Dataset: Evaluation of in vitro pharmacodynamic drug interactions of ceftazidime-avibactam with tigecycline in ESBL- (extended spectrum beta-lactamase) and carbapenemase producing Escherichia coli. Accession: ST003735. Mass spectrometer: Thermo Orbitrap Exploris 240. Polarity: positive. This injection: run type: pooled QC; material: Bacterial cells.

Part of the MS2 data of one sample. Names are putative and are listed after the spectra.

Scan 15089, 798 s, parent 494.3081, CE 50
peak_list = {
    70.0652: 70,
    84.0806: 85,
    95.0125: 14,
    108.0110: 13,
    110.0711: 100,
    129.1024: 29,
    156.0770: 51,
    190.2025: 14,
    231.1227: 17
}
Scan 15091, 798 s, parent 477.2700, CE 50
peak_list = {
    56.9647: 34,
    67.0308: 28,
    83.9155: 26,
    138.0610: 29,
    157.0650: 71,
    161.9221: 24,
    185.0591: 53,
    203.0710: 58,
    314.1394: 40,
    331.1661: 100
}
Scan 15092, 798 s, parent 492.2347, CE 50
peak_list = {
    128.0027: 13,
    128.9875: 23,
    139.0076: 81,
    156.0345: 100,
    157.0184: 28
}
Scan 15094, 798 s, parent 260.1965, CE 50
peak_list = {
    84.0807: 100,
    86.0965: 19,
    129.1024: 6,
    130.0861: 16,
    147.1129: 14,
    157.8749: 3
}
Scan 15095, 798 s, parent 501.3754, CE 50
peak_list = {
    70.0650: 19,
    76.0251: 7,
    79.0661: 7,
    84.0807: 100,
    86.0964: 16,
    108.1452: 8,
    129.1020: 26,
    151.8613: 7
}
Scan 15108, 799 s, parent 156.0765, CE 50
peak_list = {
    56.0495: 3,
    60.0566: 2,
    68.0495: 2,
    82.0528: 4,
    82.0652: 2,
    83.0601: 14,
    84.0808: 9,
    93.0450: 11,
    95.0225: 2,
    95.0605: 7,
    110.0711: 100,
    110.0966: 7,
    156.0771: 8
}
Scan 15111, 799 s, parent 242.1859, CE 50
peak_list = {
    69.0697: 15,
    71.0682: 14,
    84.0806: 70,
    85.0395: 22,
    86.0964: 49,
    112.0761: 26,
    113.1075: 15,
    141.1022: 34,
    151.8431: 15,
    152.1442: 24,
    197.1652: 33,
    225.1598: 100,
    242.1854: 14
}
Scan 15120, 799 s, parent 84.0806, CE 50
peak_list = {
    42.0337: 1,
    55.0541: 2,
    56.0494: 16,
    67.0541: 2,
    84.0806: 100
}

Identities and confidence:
15089 (494.3081): The ion is C23H40N7O5+.
Assigned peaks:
  m/z 231.1227 C11H19O5+
  m/z 190.2025 C8H24N5+
  m/z 156.0770 C6H10N3O2+
  m/z 129.1024 C6H13N2O+
  m/z 110.0711 C5H8N3+
  m/z 95.0125 C5H3O2+
  m/z 84.0806 C5H10N+
  m/z 70.0652 C4H8N+
15091 (477.2700): No confident match or formula.
15092 (492.2347): Unassigned.
15094 (260.1965): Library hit: H-Lys-Leu-OH; C12H25N3O3; [M+H]+; C(CCCN)C(N)C(=O)NC(CC(C)C)C(=O)O. Alternative with the same formula: Lysyl-Isoleucine (CCC(C)C(NC(=O)C(N)CCCCN)C(=O)O).
Assigned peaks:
  m/z 147.1129 C6H15N2O2+
  m/z 130.0861 C6H12NO2+
  m/z 129.1024 C6H13N2O+
  m/z 86.0965 C5H12N+
  m/z 84.0807 C5H10N+
15095 (501.3754): The ion is C24H49N6O5+.
Assigned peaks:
  m/z 129.1020 C6H13N2O+
  m/z 86.0964 C5H12N+
  m/z 84.0807 C5H10N+
  m/z 70.0650 C4H8N+
15108 (156.0765): [M+H]+, C6H9N3O2, NC(Cc1cnc[nH]1)C(=O)O, histidine [level 2] Co-elutes with 15089, which gives this ion as a fragment: possibly formed in the source.
Assigned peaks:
  m/z 156.0771 C6H10N3O2+ (precursor)
  m/z 110.0711 C5H8N3+ histidine immonium
  m/z 95.0605 C5H7N2+ loss of CH3NO2
  m/z 93.0450 C5H5N2+ loss of CH5NO2
  m/z 83.0601 C4H7N2+ (*Cc1cnc[nH]1)
  m/z 68.0495 C4H6N+ loss of C2H4N2O2
  m/z 56.0495 C3H6N+
15111 (242.1859): Ion C12H24N3O2+, likely [M+H]+ of C12H23N3O2; structure open.
Assigned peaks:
  m/z 242.1854 C12H24N3O2+ (precursor)
  m/z 225.1598 C12H21N2O2+ loss of NH3
  m/z 197.1652 C11H21N2O+ loss of CH3NO
  m/z 152.1442 C10H18N+ loss of C2H6N2O2
  m/z 141.1022 C7H13N2O+
  m/z 113.1075 C6H13N2+
  m/z 112.0761 C6H10NO+
  m/z 86.0964 C5H12N+
  m/z 85.0395 C3H5N2O+
  m/z 84.0806 C5H10N+
  m/z 69.0697 C5H9+
Chance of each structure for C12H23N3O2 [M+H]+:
  3-(4-aminobutyl)-6-(2-methylpropyl)piperazine-2,5-dione, CC(C)CC1NC(=O)C(CCCCN)NC1=O 0.34
  3-(4-aminobutyl)-6-[(2S)-butan-2-yl]piperazine-2,5-dione, CCC(C)C1NC(=O)C(CCCCN)NC1=O (in silico) 0.12
  none of these 0.54
15120 (84.0806): The ion is C5H10N+.
Assigned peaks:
  m/z 84.0806 C5H10N+ (precursor)
  m/z 67.0541 C5H7+ loss of NH3
  m/z 56.0494 C3H6N+ loss of C2H4
  m/z 55.0541 C4H7+ loss of CH3N
  m/z 42.0337 C2H4N+ loss of C3H6
Chance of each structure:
  Prolinol, OCC1CCCN1 as [M+H-H2O]+ 0.14
  piperidin-3-ol, OC1CCCNC1 as [M+H-H2O]+ 0.10
  Tetrahydropyridine, C1=CNCCC1 as [M+H]+ 0.05
  none of these 0.71
